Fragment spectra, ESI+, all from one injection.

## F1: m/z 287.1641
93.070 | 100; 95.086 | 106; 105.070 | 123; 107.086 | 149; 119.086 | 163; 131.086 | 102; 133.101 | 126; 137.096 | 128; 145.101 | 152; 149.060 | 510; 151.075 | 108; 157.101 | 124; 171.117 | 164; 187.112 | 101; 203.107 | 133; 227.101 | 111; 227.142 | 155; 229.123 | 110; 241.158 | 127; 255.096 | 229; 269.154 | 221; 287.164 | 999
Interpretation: The ion is C18H23O3+. (p = 1.00). Retention time: 9.6 min.
Fragment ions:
287.164 C18H23O3+ precursor
269.154 C18H21O2+ (H2O lost)
229.123 C15H17O2+ (C3H6O lost)
203.107 C13H15O2+ (C5H8O lost)
187.112 C13H15O+
171.117 C13H15+
157.101 C12H13+
151.075 C9H11O2+
149.060 C9H9O2+
137.096 C9H13O+
131.086 C10H11+
119.086 C9H11+
107.086 C8H11+
105.070 C8H9+
95.086 C7H11+
93.070 C7H9+

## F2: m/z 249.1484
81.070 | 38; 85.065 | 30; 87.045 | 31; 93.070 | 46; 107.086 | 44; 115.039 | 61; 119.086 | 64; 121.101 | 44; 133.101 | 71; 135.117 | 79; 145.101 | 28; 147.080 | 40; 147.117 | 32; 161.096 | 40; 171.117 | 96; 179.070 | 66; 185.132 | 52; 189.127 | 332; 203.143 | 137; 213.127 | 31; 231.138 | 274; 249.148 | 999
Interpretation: The ion is C15H21O3+. (p = 1.00). Retention time: 9.7 min.
Fragment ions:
249.148 C15H21O3+ precursor
231.138 C15H19O2+ (H2O lost)
213.127 C15H17O+ (2 H2O lost)
203.143 C14H19O+ (CH2O2 lost)
189.127 C13H17O+ (C2H4O2 lost)
185.132 C14H17+ (CH2O2 + H2O lost)
179.070 C10H11O3+ (C5H10 lost)
171.117 C13H15+ (C2H6O3 lost)
161.096 C11H13O+ (C4H8O2 lost)
147.117 C11H15+
147.080 C10H11O+
135.117 C10H15+
119.086 C9H11+
115.039 C5H7O3+
107.086 C8H11+
93.070 C7H9+
87.045 C4H7O2+
85.065 C5H9O+
81.070 C6H9+

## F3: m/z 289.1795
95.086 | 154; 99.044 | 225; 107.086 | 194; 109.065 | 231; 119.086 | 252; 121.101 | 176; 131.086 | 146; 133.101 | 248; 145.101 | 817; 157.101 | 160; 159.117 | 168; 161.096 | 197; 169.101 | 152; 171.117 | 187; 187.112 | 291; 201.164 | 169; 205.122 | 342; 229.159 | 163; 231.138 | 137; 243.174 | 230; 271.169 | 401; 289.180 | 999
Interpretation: The ion is C18H25O3+. (p = 1.00). Retention time: 9.8 min.
Fragment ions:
289.180 C18H25O3+ precursor
271.169 C18H23O2+ (H2O lost)
243.174 C17H23O+ (CH2O2 lost)
231.138 C15H19O2+ (C3H6O lost)
229.159 C16H21O+ (C2H4O2 lost)
205.122 C13H17O2+ (C5H8O lost)
201.164 C15H21+ (C3H4O3 lost)
187.112 C13H15O+
171.117 C13H15+
169.101 C13H13+
161.096 C11H13O+
159.117 C12H15+
157.101 C12H13+
131.086 C10H11+
119.086 C9H11+
109.065 C7H9O+
107.086 C8H11+
99.044 C5H7O2+
95.086 C7H11+

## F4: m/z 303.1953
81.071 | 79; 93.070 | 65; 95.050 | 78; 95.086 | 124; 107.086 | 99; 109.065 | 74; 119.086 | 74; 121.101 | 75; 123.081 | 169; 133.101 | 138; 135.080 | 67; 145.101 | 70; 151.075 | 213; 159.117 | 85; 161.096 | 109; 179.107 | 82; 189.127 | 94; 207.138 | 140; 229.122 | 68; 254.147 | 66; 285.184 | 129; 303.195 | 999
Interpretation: The ion is C19H27O3+. (p = 1.00). Retention time: 9.9 min.
Fragment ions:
303.195 C19H27O3+ precursor
229.122 C15H17O2+ (C4H10O lost)
207.138 C13H19O2+ (C6H8O lost)
189.127 C13H17O+
179.107 C11H15O2+
161.096 C11H13O+
159.117 C12H15+
151.075 C9H11O2+
135.080 C9H11O+
123.081 C8H11O+
119.086 C9H11+
109.065 C7H9O+
107.086 C8H11+
95.086 C7H11+
95.050 C6H7O+
93.070 C7H9+
81.071 C6H9+

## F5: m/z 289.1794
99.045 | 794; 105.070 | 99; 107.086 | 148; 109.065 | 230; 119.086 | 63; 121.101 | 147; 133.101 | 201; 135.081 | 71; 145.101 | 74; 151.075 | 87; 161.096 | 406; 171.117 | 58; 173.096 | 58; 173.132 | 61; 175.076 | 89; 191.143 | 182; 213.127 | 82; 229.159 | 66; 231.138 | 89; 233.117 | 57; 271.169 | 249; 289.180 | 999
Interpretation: The ion is C18H25O3+. (p = 1.00). Retention time: 10.0 min.
Fragment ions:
289.180 C18H25O3+ precursor
271.169 C18H23O2+ (H2O lost)
233.117 C14H17O3+ (C4H8 lost)
231.138 C15H19O2+ (C3H6O lost)
229.159 C16H21O+ (C2H4O2 lost)
213.127 C15H17O+ (C3H8O2 lost)
191.143 C13H19O+ (C5H6O2 lost)
175.076 C11H11O2+
173.132 C13H17+
173.096 C12H13O+
171.117 C13H15+
161.096 C11H13O+
151.075 C9H11O2+
135.081 C9H11O+
119.086 C9H11+
109.065 C7H9O+
107.086 C8H11+
105.070 C8H9+
99.045 C5H7O2+

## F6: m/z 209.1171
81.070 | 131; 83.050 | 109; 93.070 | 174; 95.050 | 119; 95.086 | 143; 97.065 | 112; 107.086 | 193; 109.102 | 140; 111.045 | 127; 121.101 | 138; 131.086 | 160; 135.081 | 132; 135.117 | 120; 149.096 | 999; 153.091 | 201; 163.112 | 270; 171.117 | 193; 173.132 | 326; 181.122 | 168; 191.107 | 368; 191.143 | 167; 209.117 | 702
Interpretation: The ion is C12H17O3+. (p = 1.00). Retention time: 10.1 min.
Fragment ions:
209.117 C12H17O3+ precursor
191.107 C12H15O2+ (H2O lost)
181.122 C11H17O2+ (CO lost)
163.112 C11H15O+ (CH2O2 lost)
153.091 C9H13O2+ (C3H4O lost)
149.096 C10H13O+ (C2H4O2 lost)
135.117 C10H15+ (C2H2O3 lost)
135.081 C9H11O+ (C3H6O2 lost)
131.086 C10H11+ (C2H6O3 lost)
111.045 C6H7O2+ (C6H10O lost)
109.102 C8H13+
107.086 C8H11+
97.065 C6H9O+
95.086 C7H11+
95.050 C6H7O+
93.070 C7H9+
83.050 C5H7O+
81.070 C6H9+

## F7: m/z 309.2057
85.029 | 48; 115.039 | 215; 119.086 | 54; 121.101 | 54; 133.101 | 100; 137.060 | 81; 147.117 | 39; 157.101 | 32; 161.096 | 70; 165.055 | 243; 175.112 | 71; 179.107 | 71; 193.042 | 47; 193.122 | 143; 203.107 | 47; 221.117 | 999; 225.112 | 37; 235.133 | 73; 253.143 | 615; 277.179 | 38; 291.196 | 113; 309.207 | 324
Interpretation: The ion is C18H29O4+. (p = 1.00). Retention time: 10.1 min.
Fragment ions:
309.207 C18H29O4+ precursor
291.196 C18H27O3+ (H2O lost)
253.143 C14H21O4+ (C4H8 lost)
235.133 C14H19O3+ (C4H10O lost)
221.117 C13H17O3+ (C5H12O lost)
193.122 C12H17O2+
179.107 C11H15O2+
175.112 C12H15O+
165.055 C9H9O3+
161.096 C11H13O+
137.060 C8H9O2+
119.086 C9H11+
115.039 C5H7O3+
85.029 C4H5O2+

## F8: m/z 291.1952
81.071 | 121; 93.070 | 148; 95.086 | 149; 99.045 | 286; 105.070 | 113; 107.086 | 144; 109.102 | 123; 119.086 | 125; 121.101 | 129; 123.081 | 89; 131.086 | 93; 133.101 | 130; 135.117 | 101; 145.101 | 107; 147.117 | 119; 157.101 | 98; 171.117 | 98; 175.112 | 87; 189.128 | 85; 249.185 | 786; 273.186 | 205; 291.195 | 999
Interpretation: The ion is C18H27O3+. (p = 1.00). Retention time: 10.1 min.
Fragment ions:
291.195 C18H27O3+ precursor
273.186 C18H25O2+ (H2O lost)
249.185 C16H25O2+ (C2H2O lost)
189.128 C13H17O+
175.112 C12H15O+
171.117 C13H15+
157.101 C12H13+
147.117 C11H15+
135.117 C10H15+
131.086 C10H11+
123.081 C8H11O+
119.086 C9H11+
109.102 C8H13+
107.086 C8H11+
105.070 C8H9+
99.045 C5H7O2+
95.086 C7H11+
93.070 C7H9+
81.071 C6H9+

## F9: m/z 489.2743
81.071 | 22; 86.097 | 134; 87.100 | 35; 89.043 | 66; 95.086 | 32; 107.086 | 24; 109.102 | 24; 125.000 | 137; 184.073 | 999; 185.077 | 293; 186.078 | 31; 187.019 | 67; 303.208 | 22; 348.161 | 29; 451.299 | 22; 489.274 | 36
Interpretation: No annotation. Retention time: 10.1 min.

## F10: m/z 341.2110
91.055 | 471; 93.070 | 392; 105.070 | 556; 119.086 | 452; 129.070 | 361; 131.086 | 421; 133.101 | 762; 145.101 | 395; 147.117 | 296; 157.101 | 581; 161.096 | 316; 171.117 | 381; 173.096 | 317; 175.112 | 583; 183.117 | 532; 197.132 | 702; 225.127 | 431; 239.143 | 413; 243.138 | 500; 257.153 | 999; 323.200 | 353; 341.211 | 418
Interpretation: The ion is C22H29O3+. (p = 0.99). Retention time: 10.2 min.
Fragment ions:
341.211 C22H29O3+ precursor
257.153 C17H21O2+ (C5H8O lost)
243.138 C16H19O2+ (C6H10O lost)
239.143 C17H19O+
225.127 C16H17O+
197.132 C15H17+
183.117 C14H15+
175.112 C12H15O+
173.096 C12H13O+
171.117 C13H15+
161.096 C11H13O+
157.101 C12H13+
147.117 C11H15+
131.086 C10H11+
129.070 C10H9+
119.086 C9H11+
105.070 C8H9+
93.070 C7H9+
91.055 C7H7+

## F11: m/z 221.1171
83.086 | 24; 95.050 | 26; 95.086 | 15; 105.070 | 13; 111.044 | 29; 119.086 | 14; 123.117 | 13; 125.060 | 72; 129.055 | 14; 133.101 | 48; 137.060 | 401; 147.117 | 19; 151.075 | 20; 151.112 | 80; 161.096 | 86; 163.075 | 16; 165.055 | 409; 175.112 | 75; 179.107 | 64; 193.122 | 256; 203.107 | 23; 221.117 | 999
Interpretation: The ion is C13H17O3+. (p = 1.00). Retention time: 10.2 min.
Fragment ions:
221.117 C13H17O3+ precursor
203.107 C13H15O2+ (H2O lost)
193.122 C12H17O2+ (CO lost)
179.107 C11H15O2+ (C2H2O lost)
175.112 C12H15O+ (CH2O2 lost)
165.055 C9H9O3+ (C4H8 lost)
161.096 C11H13O+ (C2H4O2 lost)
151.112 C10H15O+ (C3H2O2 lost)
151.075 C9H11O2+ (C4H6O lost)
147.117 C11H15+ (C2H2O3 lost)
137.060 C8H9O2+ (C5H8O lost)
125.060 C7H9O2+ (C6H8O lost)
111.044 C6H7O2+
95.050 C6H7O+
83.086 C6H11+

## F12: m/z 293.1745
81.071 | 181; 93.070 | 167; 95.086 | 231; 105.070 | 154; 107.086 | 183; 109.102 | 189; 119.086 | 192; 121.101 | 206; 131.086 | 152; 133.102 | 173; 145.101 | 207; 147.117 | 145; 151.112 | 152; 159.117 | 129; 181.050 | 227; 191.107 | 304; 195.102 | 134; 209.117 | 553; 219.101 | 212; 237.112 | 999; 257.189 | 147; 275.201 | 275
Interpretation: The ion is C17H25O4+. (p = 1.00). Retention time: 10.2 min.
Fragment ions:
237.112 C13H17O4+ (C4H8 lost)
219.101 C13H15O3+ (C4H10O lost)
209.117 C12H17O3+ (C5H8O lost)
195.102 C11H15O3+ (C6H10O lost)
191.107 C12H15O2+
181.050 C9H9O4+
159.117 C12H15+
151.112 C10H15O+
147.117 C11H15+
131.086 C10H11+
119.086 C9H11+
109.102 C8H13+
107.086 C8H11+
105.070 C8H9+
95.086 C7H11+
93.070 C7H9+
81.071 C6H9+

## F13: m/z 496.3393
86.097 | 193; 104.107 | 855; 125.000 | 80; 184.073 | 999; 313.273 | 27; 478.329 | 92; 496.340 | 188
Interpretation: Fragments are those of a lysophosphatidylcholine. Mass fits LPC 16:0, C24H50NO7P, as [M+H]+. Retention time: 10.2 min.
Fragment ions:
496.340 C24H51NO7P+ precursor
478.329 C24H49NO6P+ (H2O lost)
184.073 C5H15NO4P+
125.000 C2H6O4P+
104.107 C5H14NO+
86.097 C5H12N+

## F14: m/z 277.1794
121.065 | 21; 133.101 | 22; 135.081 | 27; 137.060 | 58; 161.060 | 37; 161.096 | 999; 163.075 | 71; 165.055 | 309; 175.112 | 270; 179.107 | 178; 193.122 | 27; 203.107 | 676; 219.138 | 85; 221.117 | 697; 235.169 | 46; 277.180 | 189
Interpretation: The ion is C17H25O3+. (p = 1.00). Retention time: 10.4 min.
Ranked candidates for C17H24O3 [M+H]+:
0.10 CC(C)(C)C1=CC(=CC(=O)CO)C=C(C(C)(C)C)C1=O
0.90 other
Fragment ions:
277.180 C17H25O3+ precursor
235.169 C15H23O2+ (C2H2O lost)
221.117 C13H17O3+ (C4H8 lost)
219.138 C14H19O2+ (C3H6O lost)
203.107 C13H15O2+ (C4H10O lost)
179.107 C11H15O2+ (C6H10O lost)
175.112 C12H15O+
165.055 C9H9O3+
163.075 C10H11O2+
161.096 C11H13O+
137.060 C8H9O2+

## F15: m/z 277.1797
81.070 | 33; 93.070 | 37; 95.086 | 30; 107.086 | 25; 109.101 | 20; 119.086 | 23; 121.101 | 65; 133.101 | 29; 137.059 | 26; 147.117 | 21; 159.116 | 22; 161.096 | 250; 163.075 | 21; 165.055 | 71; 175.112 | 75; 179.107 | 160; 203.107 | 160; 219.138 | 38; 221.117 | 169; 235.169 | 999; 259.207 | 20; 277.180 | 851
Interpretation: The ion is C17H25O3+. (p = 1.00). Retention time: 10.4 min.
Fragment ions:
277.180 C17H25O3+ precursor
235.169 C15H23O2+ (C2H2O lost)
221.117 C13H17O3+ (C4H8 lost)
203.107 C13H15O2+ (C4H10O lost)
179.107 C11H15O2+ (C6H10O lost)
175.112 C12H15O+
165.055 C9H9O3+
161.096 C11H13O+

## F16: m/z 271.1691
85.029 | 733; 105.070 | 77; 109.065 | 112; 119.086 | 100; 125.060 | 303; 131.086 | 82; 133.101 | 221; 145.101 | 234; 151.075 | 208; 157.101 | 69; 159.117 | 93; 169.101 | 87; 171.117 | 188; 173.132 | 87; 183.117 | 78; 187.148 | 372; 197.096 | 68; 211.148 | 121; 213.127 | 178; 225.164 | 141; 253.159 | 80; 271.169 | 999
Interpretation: The ion is C18H23O2+. (p = 1.00). Retention time: 10.5 min.
Fragment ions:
271.169 C18H23O2+ precursor
253.159 C18H21O+ (H2O lost)
225.164 C17H21+ (CH2O2 lost)
213.127 C15H17O+ (C3H6O lost)
211.148 C16H19+ (C2H4O2 lost)
197.096 C14H13O+ (C4H10O lost)
187.148 C14H19+ (C4H4O2 lost)
183.117 C14H15+ (C4H8O2 lost)
173.132 C13H17+ (C5H6O2 lost)
171.117 C13H15+
169.101 C13H13+
159.117 C12H15+
157.101 C12H13+
151.075 C9H11O2+
131.086 C10H11+
125.060 C7H9O2+
119.086 C9H11+
109.065 C7H9O+
105.070 C8H9+
85.029 C4H5O2+

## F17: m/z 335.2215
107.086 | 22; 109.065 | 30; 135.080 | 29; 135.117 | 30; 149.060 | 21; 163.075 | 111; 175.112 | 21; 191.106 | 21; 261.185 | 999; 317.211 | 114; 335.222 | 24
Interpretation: Likely formula C20H30O4 ([M+H]+, ion C20H31O4+). (p = 0.93). Retention time: 10.6 min.
Fragment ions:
335.222 C20H31O4+ precursor
261.185 C17H25O2+ (C3H6O2 lost)
163.075 C10H11O2+

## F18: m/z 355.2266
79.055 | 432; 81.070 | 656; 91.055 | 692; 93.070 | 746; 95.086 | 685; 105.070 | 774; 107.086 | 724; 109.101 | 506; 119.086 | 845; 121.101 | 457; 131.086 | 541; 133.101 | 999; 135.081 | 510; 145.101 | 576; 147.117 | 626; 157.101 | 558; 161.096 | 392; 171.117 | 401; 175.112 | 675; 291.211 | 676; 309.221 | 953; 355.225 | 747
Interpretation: No annotation. Retention time: 10.7 min.

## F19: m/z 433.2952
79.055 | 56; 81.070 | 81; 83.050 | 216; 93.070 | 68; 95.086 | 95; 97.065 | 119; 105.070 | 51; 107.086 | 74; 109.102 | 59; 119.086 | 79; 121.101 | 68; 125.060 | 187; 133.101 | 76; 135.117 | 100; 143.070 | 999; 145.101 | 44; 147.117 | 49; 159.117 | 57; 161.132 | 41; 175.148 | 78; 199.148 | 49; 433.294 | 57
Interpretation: The ion is C26H41O5+. (p = 1.00). Retention time: 10.8 min.
Fragment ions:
433.294 C26H41O5+ precursor
199.148 C15H19+
175.148 C13H19+
161.132 C12H17+
159.117 C12H15+
147.117 C11H15+
143.070 C7H11O3+
135.117 C10H15+
125.060 C7H9O2+
119.086 C9H11+
109.102 C8H13+
107.086 C8H11+
105.070 C8H9+
97.065 C6H9O+
95.086 C7H11+
93.070 C7H9+
83.050 C5H7O+
81.070 C6H9+
79.055 C6H7+

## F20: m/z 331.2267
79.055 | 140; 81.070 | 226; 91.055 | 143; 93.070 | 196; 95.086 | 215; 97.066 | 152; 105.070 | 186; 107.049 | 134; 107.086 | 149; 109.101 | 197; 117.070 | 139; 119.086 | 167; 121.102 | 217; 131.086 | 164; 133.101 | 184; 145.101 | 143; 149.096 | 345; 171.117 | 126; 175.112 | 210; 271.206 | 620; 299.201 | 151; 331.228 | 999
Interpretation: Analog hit: FA 20:4;O | [M+H-H2O]+ | delta +27.9949 | +CO. That gives C21H31O3+. The formula is firmer than the structure. Retention time: 10.8 min.
Fragment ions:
331.228 C21H31O3+ precursor
271.206 C19H27O+ (C2H4O2 lost)
175.112 C12H15O+
171.117 C13H15+
149.096 C10H13O+
131.086 C10H11+
119.086 C9H11+
117.070 C9H9+
109.101 C8H13+
107.086 C8H11+
107.049 C7H7O+
105.070 C8H9+
97.066 C6H9O+
95.086 C7H11+
93.070 C7H9+
91.055 C7H7+
81.070 C6H9+
79.055 C6H7+

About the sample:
Source given for the study: environmental samples
Instrument: Q Exactive
Preparation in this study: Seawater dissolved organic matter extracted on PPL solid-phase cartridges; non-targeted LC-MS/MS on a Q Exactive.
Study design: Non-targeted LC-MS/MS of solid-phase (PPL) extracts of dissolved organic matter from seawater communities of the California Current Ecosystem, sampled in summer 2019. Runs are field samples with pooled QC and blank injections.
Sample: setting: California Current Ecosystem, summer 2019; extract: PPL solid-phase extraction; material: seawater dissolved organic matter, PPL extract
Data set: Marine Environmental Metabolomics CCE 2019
